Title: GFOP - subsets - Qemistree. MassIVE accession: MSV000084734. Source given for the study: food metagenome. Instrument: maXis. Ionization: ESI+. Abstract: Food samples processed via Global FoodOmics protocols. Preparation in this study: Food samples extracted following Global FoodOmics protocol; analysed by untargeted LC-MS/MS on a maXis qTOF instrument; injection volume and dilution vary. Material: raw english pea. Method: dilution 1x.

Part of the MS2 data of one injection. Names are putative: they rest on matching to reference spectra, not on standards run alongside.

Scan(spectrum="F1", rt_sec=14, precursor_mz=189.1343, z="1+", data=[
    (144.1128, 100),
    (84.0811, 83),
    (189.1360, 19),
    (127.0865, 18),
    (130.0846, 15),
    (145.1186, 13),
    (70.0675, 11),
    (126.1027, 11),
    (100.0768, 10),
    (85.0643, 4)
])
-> Ion formula C7H17N4O2+; adduct and structure open. Class: Carboxylic acids and derivatives. Confidence 1.00.
Peaks:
  84.0811 = C5H10N+
  85.0643 = C5H9O+
  126.1027 = C6H12N3+
  127.0865 = C6H11N2O+
  144.1128 = C6H14N3O+
  189.1360 = C7H17N4O2+ precursor

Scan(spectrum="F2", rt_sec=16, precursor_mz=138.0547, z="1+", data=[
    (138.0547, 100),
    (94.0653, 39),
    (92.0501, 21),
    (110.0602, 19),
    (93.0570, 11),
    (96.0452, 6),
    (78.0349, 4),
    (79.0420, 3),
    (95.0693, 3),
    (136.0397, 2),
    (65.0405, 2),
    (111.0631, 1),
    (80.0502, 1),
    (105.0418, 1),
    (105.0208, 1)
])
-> Ion formula C7H8NO2+; adduct and structure open. Class: Pyridines and derivatives. Confidence 1.00.
Peaks:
  92.0501 = C6H6N+
  93.0570 = C6H7N+•
  94.0653 = C6H8N+
  96.0452 = C5H6NO+
  110.0602 = C6H8NO+
  138.0547 = C7H8NO2+ precursor

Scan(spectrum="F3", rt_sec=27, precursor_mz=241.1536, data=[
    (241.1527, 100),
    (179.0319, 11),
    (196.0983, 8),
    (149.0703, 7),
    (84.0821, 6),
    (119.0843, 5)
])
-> Unassigned.

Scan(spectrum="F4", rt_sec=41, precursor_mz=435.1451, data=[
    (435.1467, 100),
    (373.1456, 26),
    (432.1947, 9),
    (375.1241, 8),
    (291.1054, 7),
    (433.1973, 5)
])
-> Not annotated.

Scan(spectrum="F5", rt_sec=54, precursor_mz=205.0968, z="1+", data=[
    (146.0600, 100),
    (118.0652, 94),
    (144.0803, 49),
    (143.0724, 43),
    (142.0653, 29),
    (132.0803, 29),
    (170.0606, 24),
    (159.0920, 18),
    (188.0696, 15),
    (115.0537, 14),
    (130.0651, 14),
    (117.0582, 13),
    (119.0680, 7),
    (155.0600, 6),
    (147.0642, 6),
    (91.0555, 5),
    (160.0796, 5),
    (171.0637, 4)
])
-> Tryptophan, C11H12N2O2, [M+H]+, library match (level 2). SMILES c1cccc2[nH]cc(CC(N)C(=O)O)c12. Belongs to Organoheterocyclic compounds / Indoles and derivatives.
Peaks:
  115.0537 = C9H7+
  117.0582 = C8H7N+•
  118.0652 = C8H8N+
  130.0651 = C9H8N+ indolylmethyl (quinolinium)
  132.0803 = C9H10N+
  142.0653 = C10H8N+
  143.0724 = C10H9N+•
  144.0803 = C10H10N+
  146.0600 = C9H8NO+
  159.0920 = C10H11N2+ tryptophan immonium
  170.0606 = C11H8NO+

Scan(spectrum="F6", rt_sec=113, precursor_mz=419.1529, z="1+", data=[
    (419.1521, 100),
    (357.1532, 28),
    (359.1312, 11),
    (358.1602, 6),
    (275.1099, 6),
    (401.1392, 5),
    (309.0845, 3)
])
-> C16H28NaO11+; most likely C16H28O11 as [M+Na]+. No structure assigned. Confidence 0.98.
Ranked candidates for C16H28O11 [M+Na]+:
  CC(O)C(C)OC1OC(COC(=O)CC(C)(O)CC(=O)O)C(O)C(O)C1O (in silico) (10%)
  other (90%)
Peaks:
  275.1099 = C10H20NaO7+
  357.1532 = C15H26NaO8+
  359.1312 = C14H24NaO9+
  419.1521 = C16H28NaO11+ precursor

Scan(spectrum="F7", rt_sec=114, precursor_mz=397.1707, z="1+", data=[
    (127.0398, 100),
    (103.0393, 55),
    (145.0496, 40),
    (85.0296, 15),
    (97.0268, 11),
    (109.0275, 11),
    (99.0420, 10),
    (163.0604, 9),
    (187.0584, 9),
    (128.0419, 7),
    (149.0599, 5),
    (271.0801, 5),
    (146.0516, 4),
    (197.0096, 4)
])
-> C16H29O11+; most likely C16H28O11 as [M+H]+. No structure assigned. This ion alone may not settle the call. Confidence 0.91.
Peaks:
  103.0393 = C4H7O3+
  109.0275 = C6H5O2+
  127.0398 = C6H7O3+
  145.0496 = C6H9O4+
  149.0599 = C9H9O2+
  163.0604 = C6H11O5+

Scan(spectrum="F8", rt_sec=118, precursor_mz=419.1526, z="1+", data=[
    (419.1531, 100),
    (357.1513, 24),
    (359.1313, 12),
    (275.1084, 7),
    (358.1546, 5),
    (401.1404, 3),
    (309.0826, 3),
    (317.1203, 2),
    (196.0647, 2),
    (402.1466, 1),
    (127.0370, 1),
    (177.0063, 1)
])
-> C16H28NaO11+; most likely C16H28O11 as [M+Na]+. No structure assigned. Confidence 0.97.
Ranked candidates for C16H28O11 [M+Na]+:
  CC(O)C(C)OC1OC(COC(=O)CC(C)(O)CC(=O)O)C(O)C(O)C1O (in silico) (10%)
  other (90%)
Peaks:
  127.0370 = C4H8NaO3+
  309.0826 = C11H17O10+
  317.1203 = C12H22NaO8+
  357.1513 = C15H26NaO8+
  359.1313 = C14H24NaO9+
  401.1404 = C16H26NaO10+
  419.1531 = C16H28NaO11+ precursor

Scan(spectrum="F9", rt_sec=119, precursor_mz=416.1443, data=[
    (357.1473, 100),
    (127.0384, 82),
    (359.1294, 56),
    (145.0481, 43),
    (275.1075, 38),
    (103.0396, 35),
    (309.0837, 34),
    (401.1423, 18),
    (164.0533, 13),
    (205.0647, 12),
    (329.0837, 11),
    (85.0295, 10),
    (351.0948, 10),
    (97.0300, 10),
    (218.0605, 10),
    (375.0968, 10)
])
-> No confident match or formula.

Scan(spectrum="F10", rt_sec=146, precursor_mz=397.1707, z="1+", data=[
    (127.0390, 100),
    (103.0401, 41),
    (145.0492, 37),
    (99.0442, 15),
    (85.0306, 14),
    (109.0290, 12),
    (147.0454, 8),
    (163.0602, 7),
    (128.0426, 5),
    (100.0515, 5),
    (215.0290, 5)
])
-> C16H29O11+; most likely C16H28O11 as [M+H]+. No structure assigned. Class: Saccharolipids. Confidence 0.98.
Peaks:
  99.0442 = C5H7O2+
  109.0290 = C6H5O2+
  127.0390 = C6H7O3+
  145.0492 = C6H9O4+
  163.0602 = C6H11O5+

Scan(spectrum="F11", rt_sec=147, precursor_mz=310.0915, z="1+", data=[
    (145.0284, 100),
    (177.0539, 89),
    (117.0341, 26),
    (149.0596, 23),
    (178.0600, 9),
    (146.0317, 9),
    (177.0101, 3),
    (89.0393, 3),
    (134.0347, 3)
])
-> Ion formula C14H16NO7+; adduct and structure open. Confidence 0.99.
Peaks:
  117.0341 = C8H5O+
  145.0284 = C9H5O2+
  149.0596 = C9H9O2+
  177.0539 = C10H9O3+

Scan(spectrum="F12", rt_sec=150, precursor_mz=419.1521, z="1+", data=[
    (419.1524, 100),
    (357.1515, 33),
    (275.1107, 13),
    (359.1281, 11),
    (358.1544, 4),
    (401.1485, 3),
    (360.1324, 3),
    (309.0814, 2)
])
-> C16H28NaO11+; most likely C16H28O11 as [M+Na]+. No structure assigned. Confidence 0.98.
Ranked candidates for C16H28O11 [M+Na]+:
  CC(O)C(C)OC1OC(COC(=O)CC(C)(O)CC(=O)O)C(O)C(O)C1O (in silico) (10%)
  other (90%)
Peaks:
  275.1107 = C10H20NaO7+
  309.0814 = C11H17O10+
  357.1515 = C15H26NaO8+
  419.1524 = C16H28NaO11+ precursor

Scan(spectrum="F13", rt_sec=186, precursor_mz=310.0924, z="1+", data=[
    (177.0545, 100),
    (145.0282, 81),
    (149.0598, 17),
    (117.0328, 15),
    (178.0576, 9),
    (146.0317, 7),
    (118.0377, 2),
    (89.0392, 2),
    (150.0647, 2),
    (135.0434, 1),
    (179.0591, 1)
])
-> Ion formula C14H16NO7+; adduct and structure open. Confidence 0.99.
Peaks:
  117.0328 = C8H5O+
  145.0282 = C9H5O2+
  149.0598 = C9H9O2+
  177.0545 = C10H9O3+

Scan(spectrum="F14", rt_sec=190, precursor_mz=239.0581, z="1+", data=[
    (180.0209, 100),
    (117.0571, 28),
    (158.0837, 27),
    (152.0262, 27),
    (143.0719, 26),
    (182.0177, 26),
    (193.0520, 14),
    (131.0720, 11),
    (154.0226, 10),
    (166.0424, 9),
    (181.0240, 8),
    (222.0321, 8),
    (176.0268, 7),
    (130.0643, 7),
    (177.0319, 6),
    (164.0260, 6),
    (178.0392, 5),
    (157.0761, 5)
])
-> C11H12ClN2O2+; most likely C11H11ClN2O2 as [M+H]+. No structure assigned. Confidence 1.00.
Ranked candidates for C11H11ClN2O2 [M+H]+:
  NC(Cc1c[nH]c2cc(Cl)ccc12)C(=O)O (21%)
  NC(Cc1c[nH]c2c(Cl)cccc12)C(=O)O (17%)
  2-amino-3-(4-chloro-1H-indol-3-yl)propanoic acid, NC(Cc1c[nH]c2cccc(Cl)c12)C(=O)O (10%)
  5-chloro-dl-tryptophan, NC(Cc1c[nH]c2ccc(Cl)cc12)C(=O)O (5%)
  other (47%)
Peaks:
  117.0571 = C8H7N+•
  130.0643 = C9H8N+
  152.0262 = C8H7ClN+
  157.0761 = C10H9N2+
  158.0837 = C10H10N2+•
  164.0260 = C9H7ClN+
  166.0424 = C9H9ClN+
  176.0268 = C10H7ClN+
  180.0209 = C9H7ClNO+
  193.0520 = C10H10ClN2+
  222.0321 = C11H9ClNO2+

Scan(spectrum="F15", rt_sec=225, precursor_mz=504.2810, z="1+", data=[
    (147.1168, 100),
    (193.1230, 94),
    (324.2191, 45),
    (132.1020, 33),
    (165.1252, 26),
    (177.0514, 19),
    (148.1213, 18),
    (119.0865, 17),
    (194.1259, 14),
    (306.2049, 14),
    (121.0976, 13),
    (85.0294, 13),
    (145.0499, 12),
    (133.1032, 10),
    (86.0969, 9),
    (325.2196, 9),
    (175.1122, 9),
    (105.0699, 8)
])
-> C24H42NO10+; most likely C24H41NO10 as [M+H]+. No structure assigned. Confidence 0.93.
Peaks:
  85.0294 = C4H5O2+
  86.0969 = C5H12N+
  105.0699 = C8H9+
  119.0865 = C9H11+
  132.1020 = C6H14NO2+
  145.0499 = C6H9O4+
  147.1168 = C11H15+
  175.1122 = C12H15O+
  193.1230 = C12H17O2+

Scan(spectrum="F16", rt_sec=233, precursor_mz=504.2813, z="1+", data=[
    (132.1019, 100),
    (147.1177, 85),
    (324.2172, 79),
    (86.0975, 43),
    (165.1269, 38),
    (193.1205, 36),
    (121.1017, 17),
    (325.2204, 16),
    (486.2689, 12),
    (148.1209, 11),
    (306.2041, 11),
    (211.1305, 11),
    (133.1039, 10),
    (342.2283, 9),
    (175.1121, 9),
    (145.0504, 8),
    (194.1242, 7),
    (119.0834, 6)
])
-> C24H42NO10+; most likely C24H41NO10 as [M+H]+. No structure assigned. Confidence 0.95.
Peaks:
  121.1017 = C9H13+
  132.1019 = C6H14NO2+
  145.0504 = C6H9O4+
  147.1177 = C11H15+
  165.1269 = C11H17O+
  175.1121 = C12H15O+
  324.2172 = C18H30NO4+
  342.2283 = C18H32NO5+
  486.2689 = C24H40NO9+

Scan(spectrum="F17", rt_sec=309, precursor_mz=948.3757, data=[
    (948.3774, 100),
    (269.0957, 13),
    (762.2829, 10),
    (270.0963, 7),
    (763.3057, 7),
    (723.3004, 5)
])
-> Not annotated.

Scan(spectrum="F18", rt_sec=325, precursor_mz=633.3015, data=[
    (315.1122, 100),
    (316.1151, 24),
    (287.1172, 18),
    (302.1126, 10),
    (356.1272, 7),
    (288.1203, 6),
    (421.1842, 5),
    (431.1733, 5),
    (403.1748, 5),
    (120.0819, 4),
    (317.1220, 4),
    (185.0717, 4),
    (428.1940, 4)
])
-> Not annotated.

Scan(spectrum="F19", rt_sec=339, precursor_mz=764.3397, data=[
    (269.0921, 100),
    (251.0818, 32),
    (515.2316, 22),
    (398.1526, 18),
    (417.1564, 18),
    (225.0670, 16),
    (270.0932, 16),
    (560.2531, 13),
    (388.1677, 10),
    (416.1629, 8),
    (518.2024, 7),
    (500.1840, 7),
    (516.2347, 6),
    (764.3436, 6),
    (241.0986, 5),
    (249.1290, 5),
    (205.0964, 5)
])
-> Unknown.

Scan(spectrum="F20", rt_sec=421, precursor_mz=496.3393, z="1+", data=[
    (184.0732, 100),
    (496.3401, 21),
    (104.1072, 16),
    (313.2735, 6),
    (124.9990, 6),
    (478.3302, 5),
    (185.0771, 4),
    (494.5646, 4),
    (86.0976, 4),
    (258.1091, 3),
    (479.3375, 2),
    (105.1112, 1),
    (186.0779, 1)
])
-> [M+H]+ of LPC 16:0, C24H50NO7P (rule-based lipid annotation).
Peaks:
  104.1072 = C5H14NO+
  124.9990 = C2H6O4P+
  184.0732 = C5H15NO4P+
  313.2735 = C19H37O3+
  478.3302 = C24H49NO6P+
  496.3401 = C24H51NO7P+ precursor
